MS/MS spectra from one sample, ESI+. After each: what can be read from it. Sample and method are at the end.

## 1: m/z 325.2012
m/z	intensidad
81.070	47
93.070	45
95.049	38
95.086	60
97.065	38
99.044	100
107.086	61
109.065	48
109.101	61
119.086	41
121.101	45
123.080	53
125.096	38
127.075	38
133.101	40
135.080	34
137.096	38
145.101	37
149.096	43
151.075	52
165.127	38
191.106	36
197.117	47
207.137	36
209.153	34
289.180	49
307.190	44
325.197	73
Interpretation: No annotation. Elutes at 7.1 min.

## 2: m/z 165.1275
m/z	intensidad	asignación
95.049	76	C6H7O+ loss of C5H10
105.070	3	C8H9+ loss of C3H8O
107.085	11	C8H11+ loss of C3H6O
109.065	25	C7H9O+ loss of C4H8
147.117	13	C11H15+ loss of H2O
165.127	100	precursor
Interpretation: Ion formula C11H17O+; adduct and structure open. Elutes at 7.1 min.

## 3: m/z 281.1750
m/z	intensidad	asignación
81.070	66	C6H9+
83.086	43	C6H11+ loss of C10H14O4
93.070	43	C7H9+ loss of C9H16O4
105.070	35	C8H9+ loss of C8H16O4
107.086	64	C8H11+ loss of C8H14O4
109.065	60	C7H9O+ loss of C9H16O3
119.086	52	C9H11+ loss of C7H14O4
121.101	45
123.080	39
125.096	34	C8H13O+ loss of C8H12O3
127.075	49	C7H11O2+ loss of C9H14O2
133.101	46
137.060	34	C8H9O2+ loss of C8H16O2
145.101	37
151.075	100	C9H11O2+ loss of C7H14O2
153.055	75	C8H9O3+ loss of C8H16O
161.096	34	C11H13O+ loss of C5H12O3
185.132	36	C14H17+ loss of C2H8O4
189.127	51	C13H17O+ loss of C3H8O3
193.086	57	C11H13O3+ loss of C5H12O
203.143	47	C14H19O+ loss of C2H6O3
205.122	40	C13H17O2+ loss of C3H8O2
213.127	39	C15H17O+ loss of CH8O3
231.138	41	C15H19O2+ loss of CH6O2
245.154	37	C16H21O2+ loss of 2 H2O
249.149	53	C15H21O3+ loss of CH4O
263.164	82	C16H23O3+ loss of H2O
281.175	85	precursor
Interpretation: Ion formula C16H25O4+; adduct and structure open. Elutes at 7.1 min.

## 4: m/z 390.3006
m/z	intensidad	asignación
81.070	5	C6H9+
86.060	6	C4H8NO+
87.044	13	C4H7O2+
93.070	3	C7H9+
95.086	5	C7H11+
104.071	53	C4H10NO2+
107.086	8	C8H11+
109.101	6	C8H13+
111.080	3	C7H11O+
116.071	3	C5H10NO2+
119.085	3	C9H11+
121.101	11
125.096	3	C8H13O+
133.101	3
135.080	10
135.117	5	C10H15+
145.101	4
149.096	9	C10H13O+
149.132	4	C11H17+
159.117	7	C12H15+
161.132	3	C12H17+
163.112	4	C11H15O+
172.133	18	C9H18NO2+
177.164	3	C13H21+
201.164	7	C15H21+ loss of C9H19NO3
219.174	5	C15H23O+ loss of C9H17NO2
322.238	26	C19H32NO3+ loss of C5H8
390.300	100	precursor
Interpretation: C24H40NO3+; most likely C24H39NO3 as [M+H]+. No structure assigned. Elutes at 7.1 min.

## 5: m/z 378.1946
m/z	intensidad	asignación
75.027	9	C3H7S+
81.070	28	C6H9+
95.085	29	C7H11+
102.055	9	C4H8NO2+
114.055	5	C5H8NO2+
137.132	14	C10H17+
149.027	7	C5H9O3S+
149.132	5	C11H17+
155.143	5	C10H19O+
160.060	16	C6H10NO4+
166.053	48	C5H12NO3S+
268.191	30	C15H26NO3+ loss of C2H6O3S
278.175	5	C16H24NO3+ loss of CH8O3S
296.186	8	C16H26NO4+ loss of CH6O2S
314.196	100	C16H28NO5+ loss of CH4OS
360.184	5	C17H30NO5S+ loss of H2O
378.195	11	precursor
Interpretation: C17H32NO6S+; most likely C17H31NO6S as [M+H]+. No structure assigned. Class: Carboxylic acids and derivatives. Elutes at 7.1 min.

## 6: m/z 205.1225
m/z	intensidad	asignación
81.070	4	C6H9+ loss of C7H8O2
91.054	4	C7H7+ loss of C6H10O2
93.070	4	C7H9+ loss of C6H8O2
95.049	10	C6H7O+ loss of C7H10O
95.086	6	C7H11+ loss of C6H6O2
105.070	8	C8H9+ loss of C5H8O2
107.086	5	C8H11+ loss of C5H6O2
109.028	5	C6H5O2+ loss of C7H12
109.065	100	C7H9O+ loss of C6H8O
119.085	7	C9H11+ loss of C4H6O2
121.065	4	C8H9O+ loss of C5H8O
121.101	5
123.080	6
131.085	9	C10H11+ loss of C3H6O2
135.080	5
145.101	20
147.080	7	C10H11O+ loss of C3H6O
159.080	4	C11H11O+ loss of C2H6O
159.117	15	C12H15+ loss of CH2O2
163.112	13	C11H15O+ loss of C2H2O
187.075	9
187.112	15	C13H15O+ loss of H2O
205.122	32	precursor
Interpretation: Ion formula C13H17O2+; adduct and structure open. Elutes at 7.1 min.

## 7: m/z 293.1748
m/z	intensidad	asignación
81.070	16	C6H9+
85.065	17	C5H9O+
93.070	14	C7H9+
95.086	16	C7H11+ loss of C10H14O4
99.044	17	C5H7O2+ loss of C12H18O2
105.070	15	C8H9+ loss of C9H16O4
107.086	23	C8H11+ loss of C9H14O4
109.065	17	C7H9O+ loss of C10H16O3
109.101	20	C8H13+ loss of C9H12O4
119.086	17	C9H11+ loss of C8H14O4
121.101	17
133.101	14
135.080	17
137.060	17	C8H9O2+ loss of C9H16O2
145.101	16
149.096	16	C10H13O+ loss of C7H12O3
159.081	15	C11H11O+ loss of C6H14O3
159.117	17	C12H15+ loss of C5H10O4
161.096	100	C11H13O+ loss of C6H12O3
187.112	16	C13H15O+ loss of C4H10O3
205.086	16	C12H13O3+ loss of C5H12O
219.101	14	C13H15O3+ loss of C4H10O
233.117	16	C14H17O3+ loss of C3H8O
233.153	14	C15H21O2+ loss of C2H4O2
243.138	14	C16H19O2+ loss of CH6O2
275.129	14
275.164	24	C17H23O3+ loss of H2O
293.175	36	precursor
Interpretation: C17H25O4+; most likely C17H24O4 as [M+H]+. No structure assigned. Elutes at 7.1 min.

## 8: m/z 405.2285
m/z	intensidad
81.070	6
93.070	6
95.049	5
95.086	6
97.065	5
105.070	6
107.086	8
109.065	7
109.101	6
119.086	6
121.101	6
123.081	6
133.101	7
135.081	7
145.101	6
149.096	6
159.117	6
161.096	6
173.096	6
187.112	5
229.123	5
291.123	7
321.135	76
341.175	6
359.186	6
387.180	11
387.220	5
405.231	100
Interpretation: No confident match or formula. Elutes at 7.1 min.

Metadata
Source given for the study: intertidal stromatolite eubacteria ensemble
MS platform: Q Exactive
Setting: stromatolite barrage pool
Extract: methanol (100%)
Site: S7
Method: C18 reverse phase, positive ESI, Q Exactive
Material: pool water (dissolved organic matter)
Study: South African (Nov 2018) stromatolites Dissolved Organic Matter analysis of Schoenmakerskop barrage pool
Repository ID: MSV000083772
